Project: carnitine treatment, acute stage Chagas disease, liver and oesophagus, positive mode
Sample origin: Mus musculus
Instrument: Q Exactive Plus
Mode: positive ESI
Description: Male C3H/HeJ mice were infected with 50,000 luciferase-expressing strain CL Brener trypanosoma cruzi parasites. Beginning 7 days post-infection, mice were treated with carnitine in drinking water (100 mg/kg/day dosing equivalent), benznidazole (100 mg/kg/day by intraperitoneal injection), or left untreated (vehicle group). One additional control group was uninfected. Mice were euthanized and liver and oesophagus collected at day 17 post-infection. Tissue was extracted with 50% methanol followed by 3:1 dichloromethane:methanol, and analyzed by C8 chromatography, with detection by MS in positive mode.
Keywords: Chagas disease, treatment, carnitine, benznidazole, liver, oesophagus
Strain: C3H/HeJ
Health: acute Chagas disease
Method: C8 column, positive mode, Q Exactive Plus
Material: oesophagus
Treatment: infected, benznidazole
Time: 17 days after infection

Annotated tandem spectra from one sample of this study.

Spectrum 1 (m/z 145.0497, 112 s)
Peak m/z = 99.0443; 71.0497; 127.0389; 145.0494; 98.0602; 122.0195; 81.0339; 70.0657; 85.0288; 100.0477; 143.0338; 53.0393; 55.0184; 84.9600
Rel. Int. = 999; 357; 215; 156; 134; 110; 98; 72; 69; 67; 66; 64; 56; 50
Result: Composition C6H9O4+; not identified further.
Peaks: 53.0393 = C4H5+; 55.0184 = C3H3O+; 71.0497 = C4H7O+; 81.0339 = C5H5O+; 85.0288 = C4H5O2+; 99.0443 = C5H7O2+; 127.0389 = C6H7O3+; 145.0494 = precursor

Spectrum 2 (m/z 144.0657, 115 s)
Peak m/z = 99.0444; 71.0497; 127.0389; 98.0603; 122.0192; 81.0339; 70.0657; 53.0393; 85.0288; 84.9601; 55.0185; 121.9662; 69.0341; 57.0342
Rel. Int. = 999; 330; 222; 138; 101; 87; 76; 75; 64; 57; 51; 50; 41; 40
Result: Composition C6H10NO3+; not identified further.
Peaks: 53.0393 = C4H5+; 55.0185 = C3H3O+; 57.0342 = C3H5O+; 69.0341 = C4H5O+; 71.0497 = C4H7O+; 81.0339 = C5H5O+; 85.0288 = C4H5O2+; 99.0444 = C5H7O2+; 127.0389 = C6H7O3+

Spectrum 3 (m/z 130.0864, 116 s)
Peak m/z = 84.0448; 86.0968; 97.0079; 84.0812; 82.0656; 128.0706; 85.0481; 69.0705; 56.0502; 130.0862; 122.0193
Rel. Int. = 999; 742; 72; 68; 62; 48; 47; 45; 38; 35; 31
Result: Composition C6H12NO2+; not identified further.
Peaks: 69.0705 = C5H9+; 82.0656 = C5H8N+; 84.0448 = C4H6NO+; 84.0812 = C5H10N+; 86.0968 = C5H12N+; 130.0862 = precursor

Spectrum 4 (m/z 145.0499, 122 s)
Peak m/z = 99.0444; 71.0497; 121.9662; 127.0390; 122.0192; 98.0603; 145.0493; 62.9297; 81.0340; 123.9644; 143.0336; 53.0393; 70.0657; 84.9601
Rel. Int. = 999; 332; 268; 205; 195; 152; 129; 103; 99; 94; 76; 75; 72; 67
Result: Composition C6H9O4+; not identified further.
Peaks: 53.0393 = C4H5+; 71.0497 = C4H7O+; 81.0340 = C5H5O+; 99.0444 = C5H7O2+; 127.0390 = C6H7O3+; 145.0493 = precursor

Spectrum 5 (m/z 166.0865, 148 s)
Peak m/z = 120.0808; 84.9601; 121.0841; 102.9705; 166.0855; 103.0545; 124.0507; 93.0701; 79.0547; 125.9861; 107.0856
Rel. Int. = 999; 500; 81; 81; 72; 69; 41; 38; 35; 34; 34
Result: Ion C9H12NO2+, likely [M+H]+ of C9H11NO2; structure open.
Peaks: 103.0545 = C8H7+; 120.0808 = C8H10N+; 166.0855 = precursor
Ranked candidates for C9H11NO2 [M+H]+: Phenylalanine, NC(Cc1ccccc1)C(=O)O (0.49); other (0.51)

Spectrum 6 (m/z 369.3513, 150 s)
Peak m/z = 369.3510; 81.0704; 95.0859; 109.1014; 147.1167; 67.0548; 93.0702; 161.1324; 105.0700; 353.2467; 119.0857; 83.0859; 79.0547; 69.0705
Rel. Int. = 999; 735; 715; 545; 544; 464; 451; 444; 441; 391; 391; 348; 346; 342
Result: Formula only (level 4): ion C27H45+; adduct uncertain.
Peaks: 67.0548 = C5H7+; 69.0705 = C5H9+; 79.0547 = C6H7+; 81.0704 = C6H9+; 83.0859 = C6H11+; 93.0702 = C7H9+; 95.0859 = C7H11+; 105.0700 = C8H9+; 109.1014 = C8H13+; 119.0857 = C9H11+; 147.1167 = C11H15+; 161.1324 = C12H17+; 369.3510 = precursor

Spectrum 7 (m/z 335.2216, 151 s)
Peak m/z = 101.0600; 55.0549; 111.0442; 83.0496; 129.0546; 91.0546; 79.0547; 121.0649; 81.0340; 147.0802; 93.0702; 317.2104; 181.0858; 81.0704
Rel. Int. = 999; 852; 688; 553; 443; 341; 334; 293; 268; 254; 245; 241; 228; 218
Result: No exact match. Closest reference: a known compound, CCC=CCC(O)C=CC1C(O)CC2OC(=CCCCC(=O)O)CC21 ([M+H]+ 351.2166), shifted by -15.9949 (-O). 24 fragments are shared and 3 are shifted. That gives C20H30O4 ([M+H]+). Most simply one oxygen fewer (a deoxy form), position undetermined. The scaffold is a hypothesis.
Peaks: 55.0549 = C4H7+; 79.0547 = C6H7+; 81.0704 = C6H9+; 83.0496 = C5H7O+; 91.0546 = C7H7+; 93.0702 = C7H9+; 101.0600 = C5H9O2+; 111.0442 = C6H7O2+; 121.0649 = C8H9O+; 129.0546 = C6H9O3+; 147.0802 = C10H11O+; 181.0858 = C10H13O3+; 317.2104 = C20H29O3+

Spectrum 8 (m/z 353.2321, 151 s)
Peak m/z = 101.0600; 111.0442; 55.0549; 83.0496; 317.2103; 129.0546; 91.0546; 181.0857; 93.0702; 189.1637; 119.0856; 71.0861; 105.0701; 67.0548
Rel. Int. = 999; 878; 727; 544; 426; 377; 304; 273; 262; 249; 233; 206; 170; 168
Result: Composition C20H33O5+; not identified further.
Peaks: 55.0549 = C4H7+; 67.0548 = C5H7+; 71.0861 = C5H11+; 83.0496 = C5H7O+; 91.0546 = C7H7+; 93.0702 = C7H9+; 101.0600 = C5H9O2+; 105.0701 = C8H9+; 111.0442 = C6H7O2+; 119.0856 = C9H11+; 129.0546 = C6H9O3+; 181.0857 = C10H13O3+; 189.1637 = C14H21+

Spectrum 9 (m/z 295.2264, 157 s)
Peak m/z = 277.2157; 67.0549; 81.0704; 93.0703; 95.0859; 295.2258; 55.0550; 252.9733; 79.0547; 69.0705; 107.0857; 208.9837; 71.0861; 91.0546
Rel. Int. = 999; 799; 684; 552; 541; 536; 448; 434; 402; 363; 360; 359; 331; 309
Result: Composition C18H31O3+; not identified further.
Peaks: 55.0550 = C4H7+; 67.0549 = C5H7+; 69.0705 = C5H9+; 71.0861 = C5H11+; 79.0547 = C6H7+; 81.0704 = C6H9+; 91.0546 = C7H7+; 93.0703 = C7H9+; 95.0859 = C7H11+; 107.0857 = C8H11+; 277.2157 = C18H29O2+; 295.2258 = precursor

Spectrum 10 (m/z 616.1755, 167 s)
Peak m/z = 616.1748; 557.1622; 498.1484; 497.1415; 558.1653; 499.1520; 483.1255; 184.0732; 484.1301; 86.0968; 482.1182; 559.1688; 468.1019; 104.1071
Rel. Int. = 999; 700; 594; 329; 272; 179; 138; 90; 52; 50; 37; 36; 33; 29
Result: No annotation.

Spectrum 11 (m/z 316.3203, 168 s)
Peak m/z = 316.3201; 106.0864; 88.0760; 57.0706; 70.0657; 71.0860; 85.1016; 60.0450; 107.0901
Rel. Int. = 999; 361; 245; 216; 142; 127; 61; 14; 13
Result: Composition C19H42NO2+; not identified further.
Peaks: 57.0706 = C4H9+; 71.0860 = C5H11+; 85.1016 = C6H13+; 316.3201 = precursor

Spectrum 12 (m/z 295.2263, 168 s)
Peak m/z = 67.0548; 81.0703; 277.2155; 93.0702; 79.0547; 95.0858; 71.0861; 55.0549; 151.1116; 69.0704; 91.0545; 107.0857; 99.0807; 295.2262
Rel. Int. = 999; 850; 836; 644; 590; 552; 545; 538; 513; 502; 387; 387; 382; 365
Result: Composition C18H31O3+; not identified further.
Peaks: 55.0549 = C4H7+; 67.0548 = C5H7+; 69.0704 = C5H9+; 71.0861 = C5H11+; 79.0547 = C6H7+; 81.0703 = C6H9+; 91.0545 = C7H7+; 93.0702 = C7H9+; 95.0858 = C7H11+; 99.0807 = C6H11O+; 107.0857 = C8H11+; 151.1116 = C10H15O+; 295.2262 = precursor

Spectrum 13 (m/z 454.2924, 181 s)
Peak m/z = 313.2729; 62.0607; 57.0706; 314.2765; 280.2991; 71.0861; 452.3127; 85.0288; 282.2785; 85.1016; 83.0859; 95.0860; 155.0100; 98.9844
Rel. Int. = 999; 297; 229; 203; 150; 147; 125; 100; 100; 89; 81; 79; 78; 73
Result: LPE 16:0, C21H44NO7P, [M+H]+; lysophosphatidylethanolamine by its class-specific fragments.
Peaks: 57.0706 = C4H9+; 62.0607 = C2H8NO+; 71.0861 = C5H11+; 83.0859 = C6H11+; 85.0288 = C4H5O2+; 85.1016 = C6H13+; 95.0860 = C7H11+; 98.9844 = H4O4P+; 155.0100 = C3H8O5P+; 282.2785 = C18H36NO+

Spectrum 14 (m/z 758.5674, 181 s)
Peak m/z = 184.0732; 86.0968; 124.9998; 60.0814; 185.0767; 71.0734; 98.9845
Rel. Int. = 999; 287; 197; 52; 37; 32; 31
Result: Level 3: PC 34:2 | C42H80NO8P | [M+H]+.
Peaks: 60.0814 = C3H10N+; 86.0968 = C5H12N+; 124.9998 = C2H6O4P+; 184.0732 = C5H15NO4P+

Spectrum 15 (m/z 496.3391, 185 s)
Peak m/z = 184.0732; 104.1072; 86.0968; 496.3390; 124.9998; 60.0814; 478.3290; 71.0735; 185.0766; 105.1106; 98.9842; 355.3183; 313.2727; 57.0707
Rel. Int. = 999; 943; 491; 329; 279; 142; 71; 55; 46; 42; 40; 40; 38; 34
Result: [M+H]+ of LPC 16:0, C24H50NO7P (rule-based lipid annotation).
Peaks: 60.0814 = C3H10N+; 86.0968 = C5H12N+; 98.9842 = H4O4P+; 104.1072 = C5H14NO+; 124.9998 = C2H6O4P+; 184.0732 = C5H15NO4P+; 478.3290 = C24H49NO6P+; 496.3390 = precursor

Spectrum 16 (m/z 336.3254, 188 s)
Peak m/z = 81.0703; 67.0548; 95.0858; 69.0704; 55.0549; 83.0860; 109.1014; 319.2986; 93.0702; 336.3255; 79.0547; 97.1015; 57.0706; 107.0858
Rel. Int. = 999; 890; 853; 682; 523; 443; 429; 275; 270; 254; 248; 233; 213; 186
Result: Composition C22H42NO+; not identified further.
Peaks: 55.0549 = C4H7+; 57.0706 = C4H9+; 67.0548 = C5H7+; 69.0704 = C5H9+; 79.0547 = C6H7+; 81.0703 = C6H9+; 83.0860 = C6H11+; 93.0702 = C7H9+; 95.0858 = C7H11+; 97.1015 = C7H13+; 107.0858 = C8H11+; 109.1014 = C8H13+; 336.3255 = precursor

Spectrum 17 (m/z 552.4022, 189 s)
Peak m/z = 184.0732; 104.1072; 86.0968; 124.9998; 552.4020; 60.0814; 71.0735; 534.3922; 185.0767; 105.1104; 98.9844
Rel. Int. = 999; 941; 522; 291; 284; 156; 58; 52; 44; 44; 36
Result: LPC 20:0, C28H58NO7P, [M+H]+; lysophosphatidylcholine by its class-specific fragments. Branching and the place of the chain on the backbone are not determined.
Peaks: 60.0814 = C3H10N+; 86.0968 = C5H12N+; 104.1072 = C5H14NO+; 124.9998 = C2H6O4P+; 184.0732 = C5H15NO4P+; 534.3922 = C28H57NO6P+; 552.4020 = precursor

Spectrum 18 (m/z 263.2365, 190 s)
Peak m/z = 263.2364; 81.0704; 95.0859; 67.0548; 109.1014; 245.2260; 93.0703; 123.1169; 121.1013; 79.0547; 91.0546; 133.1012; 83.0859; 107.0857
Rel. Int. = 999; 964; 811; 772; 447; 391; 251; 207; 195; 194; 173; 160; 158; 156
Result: Composition C18H31O+; not identified further.
Peaks: 67.0548 = C5H7+; 79.0547 = C6H7+; 81.0704 = C6H9+; 83.0859 = C6H11+; 91.0546 = C7H7+; 93.0703 = C7H9+; 95.0859 = C7H11+; 107.0857 = C8H11+; 109.1014 = C8H13+; 121.1013 = C9H13+; 123.1169 = C9H15+; 133.1012 = C10H13+; 245.2260 = C18H29+; 263.2364 = precursor

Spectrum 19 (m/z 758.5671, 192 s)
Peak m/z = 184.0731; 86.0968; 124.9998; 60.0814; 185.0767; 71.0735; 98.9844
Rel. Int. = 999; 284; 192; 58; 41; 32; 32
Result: phosphatidylcholine; PC 34:2; C42H80NO8P; [M+H]+. Only the total of carbons and double bonds is known.
Peaks: 60.0814 = C3H10N+; 86.0968 = C5H12N+; 124.9998 = C2H6O4P+; 184.0731 = C5H15NO4P+

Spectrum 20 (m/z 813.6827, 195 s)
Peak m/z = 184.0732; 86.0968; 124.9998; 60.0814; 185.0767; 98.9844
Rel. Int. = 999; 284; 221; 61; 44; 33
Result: sphingomyelin; SM 42:2;O2; C47H93N2O6P; [M+H]+. Only the total of carbons and double bonds is known.
Peaks: 60.0814 = C3H10N+; 86.0968 = C5H12N+; 124.9998 = C2H6O4P+; 184.0732 = C5H15NO4P+

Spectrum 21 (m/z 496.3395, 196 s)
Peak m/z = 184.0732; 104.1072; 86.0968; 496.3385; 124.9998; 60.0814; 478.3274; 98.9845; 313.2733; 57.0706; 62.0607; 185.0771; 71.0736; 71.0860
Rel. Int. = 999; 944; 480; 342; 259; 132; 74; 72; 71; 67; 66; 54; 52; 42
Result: lysophosphatidylcholine; LPC 16:0; C24H50NO7P; [M+H]+.
Peaks: 57.0706 = C4H9+; 60.0814 = C3H10N+; 62.0607 = C2H8NO+; 71.0860 = C5H11+; 86.0968 = C5H12N+; 98.9845 = H4O4P+; 104.1072 = C5H14NO+; 124.9998 = C2H6O4P+; 184.0732 = C5H15NO4P+; 313.2733 = C19H37O3+; 496.3385 = precursor

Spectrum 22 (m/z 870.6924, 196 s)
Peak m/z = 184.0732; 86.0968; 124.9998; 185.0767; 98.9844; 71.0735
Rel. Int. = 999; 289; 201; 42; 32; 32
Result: Level 3: PC 42:2 | C50H96NO8P | [M+H]+. Only the total of carbons and double bonds is known.
Peaks: 86.0968 = C5H12N+; 124.9998 = C2H6O4P+; 184.0732 = C5H15NO4P+

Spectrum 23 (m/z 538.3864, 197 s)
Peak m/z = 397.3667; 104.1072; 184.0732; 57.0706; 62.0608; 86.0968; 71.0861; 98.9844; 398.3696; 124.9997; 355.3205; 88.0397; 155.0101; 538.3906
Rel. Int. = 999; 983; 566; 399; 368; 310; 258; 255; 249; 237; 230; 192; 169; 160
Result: Composition C27H57NO7P+; not identified further.
Peaks: 57.0706 = C4H9+; 62.0608 = C2H8NO+; 71.0861 = C5H11+; 86.0968 = C5H12N+; 88.0397 = C3H6NO2+; 98.9844 = H4O4P+; 104.1072 = C5H14NO+; 124.9997 = C2H6O4P+; 155.0101 = C3H8O5P+; 184.0732 = C5H15NO4P+; 355.3205 = C22H43O3+; 397.3667 = C25H49O3+; 538.3906 = precursor

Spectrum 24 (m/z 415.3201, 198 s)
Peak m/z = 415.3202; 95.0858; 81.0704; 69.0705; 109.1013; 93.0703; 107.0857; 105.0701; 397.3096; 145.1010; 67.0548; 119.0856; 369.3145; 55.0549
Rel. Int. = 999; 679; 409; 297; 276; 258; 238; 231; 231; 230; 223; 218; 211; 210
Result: Composition C27H43O3+; not identified further.
Peaks: 55.0549 = C4H7+; 67.0548 = C5H7+; 69.0705 = C5H9+; 81.0704 = C6H9+; 93.0703 = C7H9+; 95.0858 = C7H11+; 105.0701 = C8H9+; 107.0857 = C8H11+; 109.1013 = C8H13+; 119.0856 = C9H11+; 145.1010 = C11H13+; 369.3145 = C26H41O+; 397.3096 = C27H41O2+; 415.3202 = precursor

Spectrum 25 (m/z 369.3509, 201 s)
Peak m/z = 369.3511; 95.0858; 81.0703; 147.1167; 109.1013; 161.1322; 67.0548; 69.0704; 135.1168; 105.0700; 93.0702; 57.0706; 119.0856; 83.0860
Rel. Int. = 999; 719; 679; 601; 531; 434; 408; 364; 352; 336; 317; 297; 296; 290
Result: Level 4: C27H45+.
Peaks: 57.0706 = C4H9+; 67.0548 = C5H7+; 69.0704 = C5H9+; 81.0703 = C6H9+; 83.0860 = C6H11+; 93.0702 = C7H9+; 95.0858 = C7H11+; 105.0700 = C8H9+; 109.1013 = C8H13+; 119.0856 = C9H11+; 135.1168 = C10H15+; 147.1167 = C11H15+; 161.1322 = C12H17+; 369.3511 = precursor

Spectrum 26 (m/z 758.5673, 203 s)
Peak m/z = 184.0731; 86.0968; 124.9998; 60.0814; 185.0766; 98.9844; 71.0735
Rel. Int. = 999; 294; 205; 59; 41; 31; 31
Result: phosphatidylcholine; PC 34:2; C42H80NO8P; [M+H]+. Only the total of carbons and double bonds is known.
Peaks: 60.0814 = C3H10N+; 86.0968 = C5H12N+; 124.9998 = C2H6O4P+; 184.0731 = C5H15NO4P+

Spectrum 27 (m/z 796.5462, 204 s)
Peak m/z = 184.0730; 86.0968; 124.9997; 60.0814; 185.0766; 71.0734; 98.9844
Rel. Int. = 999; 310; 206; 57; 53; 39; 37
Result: Composition C42H80NNaO9P+; not identified further. This ion alone may not settle the call.
Peaks: 60.0814 = C3H10N+; 86.0968 = C5H12N+

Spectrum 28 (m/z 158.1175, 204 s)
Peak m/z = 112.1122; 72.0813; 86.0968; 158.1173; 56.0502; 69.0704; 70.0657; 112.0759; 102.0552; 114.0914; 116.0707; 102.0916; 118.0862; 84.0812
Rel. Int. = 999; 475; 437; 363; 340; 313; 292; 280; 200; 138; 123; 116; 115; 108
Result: Ion C8H16NO2+, likely [M+H]+ of C8H15NO2; structure open.
Peaks: 56.0502 = C3H6N+; 69.0704 = C5H9+; 70.0657 = C4H8N+; 72.0813 = C4H10N+; 84.0812 = C5H10N+; 86.0968 = C5H12N+; 102.0552 = C4H8NO2+; 102.0916 = C5H12NO+; 112.0759 = C6H10NO+; 112.1122 = C7H14N+; 114.0914 = C6H12NO+; 116.0707 = C5H10NO2+; 118.0862 = C5H12NO2+; 158.1173 = precursor
Ranked candidates for C8H15NO2 [M+H]+: 2-(ethenylamino)-4-methylpentanoic acid, C=CNC(CC(C)C)C(=O)O (0.12); 2-methyl-4-(2-methylpropyl)-1,3-oxazolidin-5-one, CC(C)CC1NC(C)OC1=O (0.04); other (0.84)

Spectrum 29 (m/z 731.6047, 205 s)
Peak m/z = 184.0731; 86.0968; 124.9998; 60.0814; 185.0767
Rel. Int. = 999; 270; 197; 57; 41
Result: [M+H]+ of SM 36:1;O2, C41H83N2O6P (rule-based lipid annotation).
Peaks: 60.0814 = C3H10N+; 86.0968 = C5H12N+; 124.9998 = C2H6O4P+; 184.0731 = C5H15NO4P+

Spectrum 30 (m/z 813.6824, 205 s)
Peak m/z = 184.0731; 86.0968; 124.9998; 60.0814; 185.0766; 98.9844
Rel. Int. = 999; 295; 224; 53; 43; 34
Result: sphingomyelin; SM 42:2;O2; C47H93N2O6P; [M+H]+. Sum composition; the individual chains are not resolved.
Peaks: 60.0814 = C3H10N+; 86.0968 = C5H12N+; 124.9998 = C2H6O4P+; 184.0731 = C5H15NO4P+
